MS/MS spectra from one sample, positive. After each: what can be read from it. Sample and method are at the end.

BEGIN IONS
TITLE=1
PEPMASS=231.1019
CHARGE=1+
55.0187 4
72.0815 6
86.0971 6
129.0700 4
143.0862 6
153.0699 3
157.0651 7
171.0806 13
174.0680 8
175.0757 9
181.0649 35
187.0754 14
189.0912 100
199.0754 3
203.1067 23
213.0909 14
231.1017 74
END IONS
The ion is C14H15O3+. Estimated probability 0.96. Retention 153 s.
Annotated peaks: 231.1017 = C14H15O3+ (precursor); 213.0909 = C14H13O2+; 203.1067 = C13H15O2+; 189.0912 = C12H13O2+; 187.0754 = C12H11O2+; 181.0649 = C13H9O+; 175.0757 = C11H11O2+; 171.0806 = C12H11O+; 157.0651 = C11H9O+; 143.0862 = C11H11+; 129.0700 = C10H9+

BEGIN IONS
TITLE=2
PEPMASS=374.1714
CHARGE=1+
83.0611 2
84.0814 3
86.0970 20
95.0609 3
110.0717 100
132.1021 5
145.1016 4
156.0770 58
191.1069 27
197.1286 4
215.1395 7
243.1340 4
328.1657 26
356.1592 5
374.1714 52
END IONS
C19H24N3O5+; most likely C19H23N3O5 as [M+H]+. No structure assigned. Class: Carboxylic acids and derivatives. Estimated probability 0.93. Retention 154 s.
Structure candidates for C19H23N3O5 [M+H]+, most likely first: CC(Cc1ccc(C(C)C(=O)NC(Cc2cnc[nH]2)C(=O)O)cc1)C(=O)O (in silico) 0.14; other 0.86
Annotated peaks: 374.1714 = C19H24N3O5+ (precursor); 328.1657 = C18H22N3O3+; 243.1340 = C11H19N2O4+; 215.1395 = C10H19N2O3+; 191.1069 = C12H15O2+; 156.0770 = C6H10N3O2+; 145.1016 = C11H13+; 132.1021 = C6H14NO2+; 110.0717 = C5H8N3+; 86.0970 = C5H12N+

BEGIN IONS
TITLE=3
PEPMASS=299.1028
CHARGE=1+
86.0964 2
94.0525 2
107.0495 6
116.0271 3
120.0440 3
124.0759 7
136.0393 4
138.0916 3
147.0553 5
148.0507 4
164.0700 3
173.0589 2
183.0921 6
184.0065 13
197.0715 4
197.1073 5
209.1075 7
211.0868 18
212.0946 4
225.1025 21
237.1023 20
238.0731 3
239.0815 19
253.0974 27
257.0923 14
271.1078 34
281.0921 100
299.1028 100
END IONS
The ion is C16H15N2O4+. Estimated probability 1.00. Retention 155 s.
Annotated peaks: 299.1028 = C16H15N2O4+ (precursor); 281.0921 = C16H13N2O3+; 271.1078 = C15H15N2O3+; 257.0923 = C14H13N2O3+; 253.0974 = C15H13N2O2+; 239.0815 = C14H11N2O2+; 237.1023 = C15H13N2O+; 225.1025 = C14H13N2O+; 211.0868 = C13H11N2O+; 209.1075 = C14H13N2+; 197.1073 = C13H13N2+; 183.0921 = C12H11N2+; 147.0553 = C8H7N2O+; 136.0393 = C7H6NO2+; 124.0759 = C7H10NO+; 107.0495 = C7H7O+

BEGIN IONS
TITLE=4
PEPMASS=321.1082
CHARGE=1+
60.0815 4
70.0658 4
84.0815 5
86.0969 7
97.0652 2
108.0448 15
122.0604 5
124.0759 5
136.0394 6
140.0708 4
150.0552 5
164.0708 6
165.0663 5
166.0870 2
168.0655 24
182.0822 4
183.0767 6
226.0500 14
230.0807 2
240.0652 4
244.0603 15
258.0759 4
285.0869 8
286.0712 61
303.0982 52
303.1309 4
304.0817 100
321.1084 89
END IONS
The ion is C15H17N2O6+. Estimated probability 0.98. Retention 157 s.
Annotated peaks: 321.1084 = C15H17N2O6+ (precursor); 304.0817 = C15H14NO6+; 303.0982 = C15H15N2O5+; 286.0712 = C15H12NO5+; 285.0869 = C15H13N2O4+; 244.0603 = C13H10NO4+; 226.0500 = C13H8NO3+; 183.0767 = C8H11N2O3+; 182.0822 = C9H12NO3+; 168.0655 = C8H10NO3+; 165.0663 = C8H9N2O2+; 164.0708 = C9H10NO2+; 150.0552 = C8H8NO2+; 136.0394 = C7H6NO2+; 124.0759 = C7H10NO+; 122.0604 = C7H8NO+; 108.0448 = C6H6NO+; 86.0969 = C5H12N+; 84.0815 = C5H10N+; 70.0658 = C4H8N+

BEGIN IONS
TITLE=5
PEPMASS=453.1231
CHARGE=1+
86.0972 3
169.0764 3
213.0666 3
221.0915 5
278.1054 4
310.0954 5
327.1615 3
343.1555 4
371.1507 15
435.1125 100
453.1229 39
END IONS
The ion is C22H21N4O5S+. Estimated probability 0.95. Retention 160 s.
Annotated peaks: 453.1229 = C22H21N4O5S+ (precursor); 435.1125 = C22H19N4O4S+; 371.1507 = C22H19N4O2+

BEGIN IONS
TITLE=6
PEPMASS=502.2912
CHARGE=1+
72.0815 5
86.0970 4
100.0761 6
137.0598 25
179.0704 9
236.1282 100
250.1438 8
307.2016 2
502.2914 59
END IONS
The ion is C27H40N3O6+. Class: Phenols. Estimated probability 1.00. Retention 162 s.
Annotated peaks: 502.2914 = C27H40N3O6+ (precursor); 250.1438 = C14H20NO3+; 236.1282 = C13H18NO3+; 179.0704 = C10H11O3+; 137.0598 = C8H9O2+; 100.0761 = C5H10NO+; 86.0970 = C5H12N+; 72.0815 = C4H10N+

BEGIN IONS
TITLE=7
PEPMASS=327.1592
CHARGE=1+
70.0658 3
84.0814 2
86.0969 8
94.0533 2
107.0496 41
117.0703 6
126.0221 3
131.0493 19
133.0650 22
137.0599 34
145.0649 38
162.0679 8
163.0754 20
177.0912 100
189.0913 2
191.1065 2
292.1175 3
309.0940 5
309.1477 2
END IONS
The ion is C20H23O4+. Estimated probability 1.00. Retention 162 s.
Annotated peaks: 177.0912 = C11H13O2+; 163.0754 = C10H11O2+; 145.0649 = C10H9O+; 137.0599 = C8H9O2+; 133.0650 = C9H9O+; 131.0493 = C9H7O+; 117.0703 = C9H9+; 107.0496 = C7H7O+

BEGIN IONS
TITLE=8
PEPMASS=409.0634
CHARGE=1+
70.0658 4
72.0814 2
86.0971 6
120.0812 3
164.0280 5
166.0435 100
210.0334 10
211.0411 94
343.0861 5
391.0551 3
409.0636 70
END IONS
The ion is best explained as C14H11F2N8O3S+. Retention 163 s.
Annotated peaks: 409.0636 = C14H11F2N8O3S+ (precursor); 343.0861 = C14H9F2N8O+

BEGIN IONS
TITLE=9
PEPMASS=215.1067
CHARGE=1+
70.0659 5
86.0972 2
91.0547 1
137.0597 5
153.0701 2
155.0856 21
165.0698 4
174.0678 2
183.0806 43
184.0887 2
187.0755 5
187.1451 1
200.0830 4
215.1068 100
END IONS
Level 4: C14H15O2+. Retention 163 s.
Annotated peaks: 215.1068 = C14H15O2+ (precursor); 187.0755 = C12H11O2+; 183.0806 = C13H11O+; 165.0698 = C13H9+; 155.0856 = C12H11+; 153.0701 = C12H9+; 137.0597 = C8H9O2+

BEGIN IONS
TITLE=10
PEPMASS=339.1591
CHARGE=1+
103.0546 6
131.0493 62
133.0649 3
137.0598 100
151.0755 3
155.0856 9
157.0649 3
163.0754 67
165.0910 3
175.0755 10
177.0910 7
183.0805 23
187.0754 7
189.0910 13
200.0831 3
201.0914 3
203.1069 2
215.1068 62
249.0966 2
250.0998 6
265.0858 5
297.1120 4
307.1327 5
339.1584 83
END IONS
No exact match. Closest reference: 1-(4-hydroxy-3-methoxyphenyl)-6-methoxy-2,3-dimethyl-3,4-dihydro-1H-naphthalene-2,7-diol, COc1cc(C2c3cc(O)c(OC)cc3CC(C)C2(C)O)ccc1O ([M+H-H2O]+ 327.1591), shifted by +12.0000 (+C). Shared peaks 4, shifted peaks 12. That gives C21H23O4+. Treat the relationship as a lead only. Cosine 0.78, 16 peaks. Retention 163 s.
Annotated peaks: 339.1584 = C21H23O4+ (precursor); 215.1068 = C14H15O2+; 203.1069 = C13H15O2+; 201.0914 = C13H13O2+; 189.0910 = C12H13O2+; 183.0805 = C13H11O+; 177.0910 = C11H13O2+; 165.0910 = C10H13O2+; 163.0754 = C10H11O2+; 157.0649 = C11H9O+; 155.0856 = C12H11+; 151.0755 = C9H11O2+; 137.0598 = C8H9O2+; 133.0649 = C9H9O+; 131.0493 = C9H7O+; 103.0546 = C8H7+

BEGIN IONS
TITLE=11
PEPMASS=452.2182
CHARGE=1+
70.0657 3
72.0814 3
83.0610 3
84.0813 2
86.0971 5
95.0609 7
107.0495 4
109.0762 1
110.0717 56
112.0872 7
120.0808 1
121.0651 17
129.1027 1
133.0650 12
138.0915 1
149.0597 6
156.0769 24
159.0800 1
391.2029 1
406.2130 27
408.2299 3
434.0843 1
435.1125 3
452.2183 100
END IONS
Tentative composition C25H30N3O5+. Another ion of the same compound would help confirm this. Estimated probability 0.64. Retention 164 s.
Annotated peaks: 452.2183 = C25H30N3O5+ (precursor); 408.2299 = C24H30N3O3+; 406.2130 = C24H28N3O3+; 156.0769 = C6H10N3O2+; 149.0597 = C9H9O2+; 133.0650 = C9H9O+; 121.0651 = C8H9O+; 112.0872 = C5H10N3+; 110.0717 = C5H8N3+; 107.0495 = C7H7O+; 95.0609 = C5H7N2+; 86.0971 = C5H12N+; 83.0610 = C4H7N2+; 72.0814 = C4H10N+; 70.0657 = C4H8N+

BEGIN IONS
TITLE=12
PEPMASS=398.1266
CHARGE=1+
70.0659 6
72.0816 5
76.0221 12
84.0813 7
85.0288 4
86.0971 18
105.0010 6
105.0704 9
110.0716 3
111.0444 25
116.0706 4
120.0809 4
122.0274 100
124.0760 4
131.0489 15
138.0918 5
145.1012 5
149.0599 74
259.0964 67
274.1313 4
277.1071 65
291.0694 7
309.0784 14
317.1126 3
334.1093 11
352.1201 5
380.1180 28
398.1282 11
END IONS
C18H24NO7S+; most likely C18H23NO7S as [M+H]+. No structure assigned. Class: Carboxylic acids and derivatives. Estimated probability 0.91. Retention 164 s.
Annotated peaks: 398.1282 = C18H24NO7S+ (precursor); 380.1180 = C18H22NO6S+; 334.1093 = C14H22O7S+•; 291.0694 = C15H15O4S+; 277.1071 = C15H17O5+; 259.0964 = C15H15O4+; 149.0599 = C9H9O2+; 145.1012 = C11H13+; 138.0918 = C8H12NO+; 131.0489 = C9H7O+; 122.0274 = C3H8NO2S+; 120.0809 = C8H10N+; 111.0444 = C6H7O2+; 105.0704 = C8H9+; 105.0010 = C3H5O2S+; 86.0971 = C5H12N+; 84.0813 = C5H10N+; 76.0221 = C2H6NS+; 72.0816 = C4H10N+; 70.0659 = C4H8N+

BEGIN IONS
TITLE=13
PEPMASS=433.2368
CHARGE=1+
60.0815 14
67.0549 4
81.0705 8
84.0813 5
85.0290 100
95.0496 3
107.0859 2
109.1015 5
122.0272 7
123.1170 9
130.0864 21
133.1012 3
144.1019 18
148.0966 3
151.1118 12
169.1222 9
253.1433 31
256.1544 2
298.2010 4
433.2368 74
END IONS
C20H37N2O6S+; most likely C20H36N2O6S as [M+H]+. No structure assigned. Estimated probability 0.93. Retention 164 s.
Structure candidates for C20H36N2O6S [M+H]+, most likely first: CCCCCC=CC(CC(=O)OC(CC(=O)[O-])C[N+](C)(C)C)SCC(N)C(=O)O (in silico) 0.14; CCCCCC=CC(CC(=O)OC(CCC(=O)[O-])[N+](C)(C)C)SCC(N)C(=O)O (in silico) 0.03; other 0.83
Annotated peaks: 433.2368 = C20H37N2O6S+ (precursor); 298.2010 = C16H28NO4+; 253.1433 = C14H21O4+; 169.1222 = C10H17O2+; 151.1118 = C10H15O+; 144.1019 = C7H14NO2+; 130.0864 = C6H12NO2+; 123.1170 = C9H15+; 122.0272 = C3H8NO2S+; 109.1015 = C8H13+; 85.0290 = C4H5O2+; 84.0813 = C5H10N+; 81.0705 = C6H9+; 67.0549 = C5H7+; 60.0815 = C3H10N+

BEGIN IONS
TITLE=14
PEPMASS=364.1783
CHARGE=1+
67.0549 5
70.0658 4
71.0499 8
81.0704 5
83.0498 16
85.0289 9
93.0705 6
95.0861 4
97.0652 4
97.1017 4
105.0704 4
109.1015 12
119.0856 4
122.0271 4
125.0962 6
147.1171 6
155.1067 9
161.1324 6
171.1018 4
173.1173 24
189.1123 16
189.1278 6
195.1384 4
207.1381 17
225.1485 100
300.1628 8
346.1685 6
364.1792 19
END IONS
The ion is C16H30NO6S+. Estimated probability 0.97. Retention 165 s.
Annotated peaks: 364.1792 = C16H30NO6S+ (precursor); 346.1685 = C16H28NO5S+; 300.1628 = C15H26NO3S+; 225.1485 = C13H21O3+; 207.1381 = C13H19O2+; 189.1278 = C13H17O+; 189.1123 = C9H17O4+; 173.1173 = C9H17O3+; 161.1324 = C12H17+; 155.1067 = C9H15O2+; 147.1171 = C11H15+; 125.0962 = C8H13O+; 122.0271 = C3H8NO2S+; 119.0856 = C9H11+; 109.1015 = C8H13+; 97.0652 = C6H9O+; 95.0861 = C7H11+; 93.0705 = C7H9+; 85.0289 = C4H5O2+; 83.0498 = C5H7O+; 81.0704 = C6H9+; 71.0499 = C4H7O+; 67.0549 = C5H7+

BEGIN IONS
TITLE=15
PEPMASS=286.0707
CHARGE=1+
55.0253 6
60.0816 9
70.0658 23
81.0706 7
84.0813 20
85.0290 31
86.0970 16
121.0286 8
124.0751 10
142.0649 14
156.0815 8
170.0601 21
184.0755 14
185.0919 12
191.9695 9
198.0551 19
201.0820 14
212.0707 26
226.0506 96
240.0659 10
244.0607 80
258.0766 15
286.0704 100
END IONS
C15H12NO5+; most likely C15H11NO5 as [M+H]+. No structure assigned. Estimated probability 0.70. Retention 166 s.
Annotated peaks: 286.0704 = C15H12NO5+ (precursor); 258.0766 = C14H12NO4+; 244.0607 = C13H10NO4+; 240.0659 = C14H10NO3+; 226.0506 = C13H8NO3+; 212.0707 = C13H10NO2+; 198.0551 = C12H8NO2+; 184.0755 = C12H10NO+; 170.0601 = C11H8NO+; 156.0815 = C11H10N+; 142.0649 = C10H8N+; 121.0286 = C7H5O2+; 85.0290 = C4H5O2+

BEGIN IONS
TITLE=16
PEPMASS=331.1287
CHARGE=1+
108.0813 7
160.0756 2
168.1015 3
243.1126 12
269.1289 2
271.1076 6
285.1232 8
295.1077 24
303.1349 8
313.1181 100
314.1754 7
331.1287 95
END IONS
C17H19N2O5+; most likely C17H18N2O5 as [M+H]+. No structure assigned. Estimated probability 0.92. Retention 166 s.
Annotated peaks: 331.1287 = C17H19N2O5+ (precursor); 313.1181 = C17H17N2O4+; 303.1349 = C16H19N2O4+; 295.1077 = C17H15N2O3+; 285.1232 = C16H17N2O3+; 271.1076 = C15H15N2O3+; 243.1126 = C14H15N2O2+; 108.0813 = C7H10N+

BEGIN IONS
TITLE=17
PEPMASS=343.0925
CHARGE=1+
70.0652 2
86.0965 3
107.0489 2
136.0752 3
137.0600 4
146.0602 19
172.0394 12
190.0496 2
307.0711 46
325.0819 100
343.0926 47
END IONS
The ion is C17H15N2O6+. Estimated probability 0.95. Retention 167 s.
Annotated peaks: 343.0926 = C17H15N2O6+ (precursor); 325.0819 = C17H13N2O5+; 307.0711 = C17H11N2O4+; 172.0394 = C10H6NO2+; 146.0602 = C9H8NO+

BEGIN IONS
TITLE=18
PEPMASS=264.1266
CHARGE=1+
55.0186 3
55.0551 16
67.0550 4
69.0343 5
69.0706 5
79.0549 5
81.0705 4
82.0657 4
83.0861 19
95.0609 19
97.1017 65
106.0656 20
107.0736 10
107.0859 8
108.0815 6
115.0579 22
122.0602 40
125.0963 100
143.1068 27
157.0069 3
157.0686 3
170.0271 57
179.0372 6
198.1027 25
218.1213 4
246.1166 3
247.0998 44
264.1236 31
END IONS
C11H22NO4S+; most likely C11H21NO4S as [M+H]+. No structure assigned. Class: Carboxylic acids and derivatives. Estimated probability 0.94. Retention 167 s.
Structure candidates for C11H21NO4S [M+H]+, most likely first: CCCCCC(CC(=O)O)SCC(N)C(=O)O (in silico) 0.15; other 0.85
Annotated peaks: 247.0998 = C11H19O4S+; 179.0372 = C6H11O4S+; 143.1068 = C8H15O2+; 125.0963 = C8H13O+; 122.0602 = C7H8NO+; 115.0579 = C6H11S+; 108.0815 = C7H10N+; 107.0859 = C8H11+; 106.0656 = C7H8N+; 97.1017 = C7H13+; 83.0861 = C6H11+; 81.0705 = C6H9+; 79.0549 = C6H7+; 69.0706 = C5H9+; 69.0343 = C4H5O+; 67.0550 = C5H7+; 55.0551 = C4H7+

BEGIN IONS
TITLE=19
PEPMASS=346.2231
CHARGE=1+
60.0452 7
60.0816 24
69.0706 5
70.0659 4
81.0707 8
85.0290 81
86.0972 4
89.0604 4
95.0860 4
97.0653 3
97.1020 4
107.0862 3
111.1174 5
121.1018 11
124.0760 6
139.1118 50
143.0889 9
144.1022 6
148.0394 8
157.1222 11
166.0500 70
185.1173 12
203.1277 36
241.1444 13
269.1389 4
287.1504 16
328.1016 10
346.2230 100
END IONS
Fragments are those of a acylcarnitine. Mass fits CAR 10:1;O2, C17H31NO6, as [M+H]+. Only the carbons, unsaturation and extra oxygens of the chain are known. Retention 168 s.
Annotated peaks: 346.2230 = C17H32NO6+ (precursor); 287.1504 = C14H23O6+; 269.1389 = C14H21O5+; 241.1444 = C13H21O4+; 203.1277 = C10H19O4+; 185.1173 = C10H17O3+; 166.0500 = C8H8NO3+; 157.1222 = C9H17O2+; 148.0394 = C8H6NO2+; 144.1022 = C7H14NO2+; 139.1118 = C9H15O+; 124.0760 = C7H10NO+; 121.1018 = C9H13+; 111.1174 = C8H15+; 107.0862 = C8H11+; 97.1020 = C7H13+; 95.0860 = C7H11+; 89.0604 = C4H9O2+; 86.0972 = C5H12N+; 85.0290 = C4H5O2+; 81.0707 = C6H9+; 70.0659 = C4H8N+; 69.0706 = C5H9+; 60.0816 = C3H10N+; 60.0452 = C2H6NO+

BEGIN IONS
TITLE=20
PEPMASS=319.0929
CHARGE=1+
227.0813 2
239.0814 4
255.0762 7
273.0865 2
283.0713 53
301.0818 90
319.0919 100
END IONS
The ion is C15H15N2O6+. Estimated probability 1.00. Retention 170 s.
Annotated peaks: 319.0919 = C15H15N2O6+ (precursor); 301.0818 = C15H13N2O5+; 283.0713 = C15H11N2O4+; 255.0762 = C14H11N2O3+; 239.0814 = C14H11N2O2+

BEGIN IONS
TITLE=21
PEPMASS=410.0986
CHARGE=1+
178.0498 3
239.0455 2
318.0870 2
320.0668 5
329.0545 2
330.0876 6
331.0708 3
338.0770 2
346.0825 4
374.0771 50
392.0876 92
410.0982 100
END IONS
C20H16N3O7+; most likely C20H15N3O7 as [M+H]+. No structure assigned. Estimated probability 0.95. Retention 170 s.
Annotated peaks: 410.0982 = C20H16N3O7+ (precursor); 392.0876 = C20H14N3O6+; 374.0771 = C20H12N3O5+; 346.0825 = C19H12N3O4+; 330.0876 = C19H12N3O3+; 320.0668 = C17H10N3O4+

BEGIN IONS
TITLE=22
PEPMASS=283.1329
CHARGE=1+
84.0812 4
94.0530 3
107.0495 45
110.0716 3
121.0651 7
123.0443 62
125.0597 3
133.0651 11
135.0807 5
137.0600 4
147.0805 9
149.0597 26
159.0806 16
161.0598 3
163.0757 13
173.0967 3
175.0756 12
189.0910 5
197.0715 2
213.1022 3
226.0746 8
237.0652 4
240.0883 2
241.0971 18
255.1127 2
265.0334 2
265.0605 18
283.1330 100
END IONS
The ion is C18H19O3+. Estimated probability 0.99. Retention 171 s.
Annotated peaks: 283.1330 = C18H19O3+ (precursor); 189.0910 = C12H13O2+; 175.0756 = C11H11O2+; 173.0967 = C12H13O+; 163.0757 = C10H11O2+; 161.0598 = C10H9O2+; 159.0806 = C11H11O+; 149.0597 = C9H9O2+; 147.0805 = C10H11O+; 137.0600 = C8H9O2+; 135.0807 = C9H11O+; 133.0651 = C9H9O+; 125.0597 = C7H9O2+; 123.0443 = C7H7O2+; 121.0651 = C8H9O+; 107.0495 = C7H7O+

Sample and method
Species: Homo sapiens
Acquired on: Q Exactive
Sample: extract: methanol-water (1:1); treatment: anti-inflammatory diet; material: feces; clinical group: rheumatoid arthritis; method: C18 reverse phase, ESI positive, Q Exactive; time: visit T1
Study: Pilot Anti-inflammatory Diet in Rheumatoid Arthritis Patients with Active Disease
Keywords: rheumatoid arthritis, diet
